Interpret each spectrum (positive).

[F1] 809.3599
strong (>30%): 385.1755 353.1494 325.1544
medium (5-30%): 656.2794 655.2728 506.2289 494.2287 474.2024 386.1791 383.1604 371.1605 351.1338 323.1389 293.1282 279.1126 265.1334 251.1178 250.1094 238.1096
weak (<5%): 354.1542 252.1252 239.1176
No annotation. Energy setting: 27.5.

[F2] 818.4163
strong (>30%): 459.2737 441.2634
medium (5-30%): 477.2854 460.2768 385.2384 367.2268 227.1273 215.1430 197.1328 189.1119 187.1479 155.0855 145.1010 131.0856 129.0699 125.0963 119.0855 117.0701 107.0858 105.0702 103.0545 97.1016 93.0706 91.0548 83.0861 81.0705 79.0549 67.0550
C39H64NO17+; most likely C39H60O17 as [M+NH4]+. No structure assigned. Energy setting: 27.5.
Assigned peaks: 67.0550 = C5H7+; 79.0549 = C6H7+; 81.0705 = C6H9+; 83.0861 = C6H11+; 91.0548 = C7H7+; 93.0706 = C7H9+; 97.1016 = C7H13+; 103.0545 = C8H7+; 105.0702 = C8H9+; 107.0858 = C8H11+; 117.0701 = C9H9+; 119.0855 = C9H11+; 125.0963 = C8H13O+; 129.0699 = C10H9+; 131.0856 = C10H11+; 145.1010 = C11H13+; 155.0855 = C12H11+; 187.1479 = C14H19+; 189.1119 = C9H17O4+; 197.1328 = C15H17+; 215.1430 = C15H19O+; 227.1273 = C12H19O4+; 367.2268 = C24H31O3+; 385.2384 = C24H33O4+; 441.2634 = C27H37O5+; 459.2737 = C27H39O6+; 477.2854 = C27H41O7+

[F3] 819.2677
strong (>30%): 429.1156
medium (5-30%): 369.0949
No annotation. Energy setting: 27.5.

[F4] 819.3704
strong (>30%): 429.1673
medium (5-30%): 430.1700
Unknown. Energy setting: 27.5.

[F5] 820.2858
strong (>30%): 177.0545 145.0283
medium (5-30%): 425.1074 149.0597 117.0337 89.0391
Unknown. Energy setting: 27.5.

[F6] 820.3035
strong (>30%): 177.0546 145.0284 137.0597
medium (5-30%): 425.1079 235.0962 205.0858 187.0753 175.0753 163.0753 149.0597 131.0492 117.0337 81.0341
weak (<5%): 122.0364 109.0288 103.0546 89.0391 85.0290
C39H50NO18+; most likely C39H46O18 as [M+NH4]+. No structure assigned. Energy setting: 27.5.
Assigned peaks: 81.0341 = C5H5O+; 85.0290 = C4H5O2+; 89.0391 = C7H5+; 103.0546 = C8H7+; 109.0288 = C6H5O2+; 117.0337 = C8H5O+; 131.0492 = C9H7O+; 137.0597 = C8H9O2+; 145.0284 = C9H5O2+; 149.0597 = C9H9O2+; 163.0753 = C10H11O2+; 175.0753 = C11H11O2+; 177.0546 = C10H9O3+; 187.0753 = C12H11O2+; 205.0858 = C12H13O3+; 235.0962 = C13H15O4+; 425.1079 = C19H21O11+

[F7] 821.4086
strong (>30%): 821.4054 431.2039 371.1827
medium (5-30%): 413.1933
Not annotated. Energy setting: 27.5.

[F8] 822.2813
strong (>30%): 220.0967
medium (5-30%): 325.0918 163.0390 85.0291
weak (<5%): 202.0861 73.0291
Not annotated. Energy setting: 27.5.

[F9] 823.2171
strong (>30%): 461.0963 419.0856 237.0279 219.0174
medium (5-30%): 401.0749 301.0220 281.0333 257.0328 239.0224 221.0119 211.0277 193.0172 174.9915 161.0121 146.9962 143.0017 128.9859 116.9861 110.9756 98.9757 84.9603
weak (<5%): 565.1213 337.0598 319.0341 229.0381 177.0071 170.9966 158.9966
No confident match or formula. Energy setting: 27.5.

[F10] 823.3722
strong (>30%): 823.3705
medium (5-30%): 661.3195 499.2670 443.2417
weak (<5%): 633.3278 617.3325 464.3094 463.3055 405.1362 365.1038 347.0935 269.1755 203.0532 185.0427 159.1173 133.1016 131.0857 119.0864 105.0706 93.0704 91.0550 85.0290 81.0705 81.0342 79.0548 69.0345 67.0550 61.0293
Ion formula C39H60NaO17+; adduct and structure open. Energy setting: 27.5.
Assigned peaks: 61.0293 = C2H5O2+; 67.0550 = C5H7+; 69.0345 = C4H5O+; 79.0548 = C6H7+; 81.0342 = C5H5O+; 81.0705 = C6H9+; 85.0290 = C4H5O2+; 91.0550 = C7H7+; 93.0704 = C7H9+; 105.0706 = C8H9+; 119.0864 = C9H11+; 131.0857 = C10H11+; 133.1016 = C10H13+; 159.1173 = C12H15+; 185.0427 = C6H10NaO5+; 203.0532 = C6H12NaO6+; 269.1755 = C15H25O4+; 365.1038 = C21H17O6+; 405.1362 = C15H26NaO11+; 443.2417 = C24H36NaO6+; 463.3055 = C27H43O6+; 499.2670 = C27H40NaO7+; 633.3278 = C34H49O11+; 661.3195 = C33H50NaO12+; 823.3705 = C39H60NaO17+ precursor

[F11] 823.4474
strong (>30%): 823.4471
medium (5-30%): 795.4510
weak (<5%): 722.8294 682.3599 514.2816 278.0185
No annotation. Energy setting: 27.5.

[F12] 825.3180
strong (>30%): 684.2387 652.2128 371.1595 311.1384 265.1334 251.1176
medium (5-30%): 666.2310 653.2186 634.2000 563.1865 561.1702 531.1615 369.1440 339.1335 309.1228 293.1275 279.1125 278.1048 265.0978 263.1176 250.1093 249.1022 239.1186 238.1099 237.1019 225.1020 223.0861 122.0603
Not annotated. Energy setting: 27.5.

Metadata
Study organism: Leonurus japonicus
Acquired on: Q Exactive
Dataset: Reference metabolome of Leonurus japonicus, several tissues, redundant spectra removed
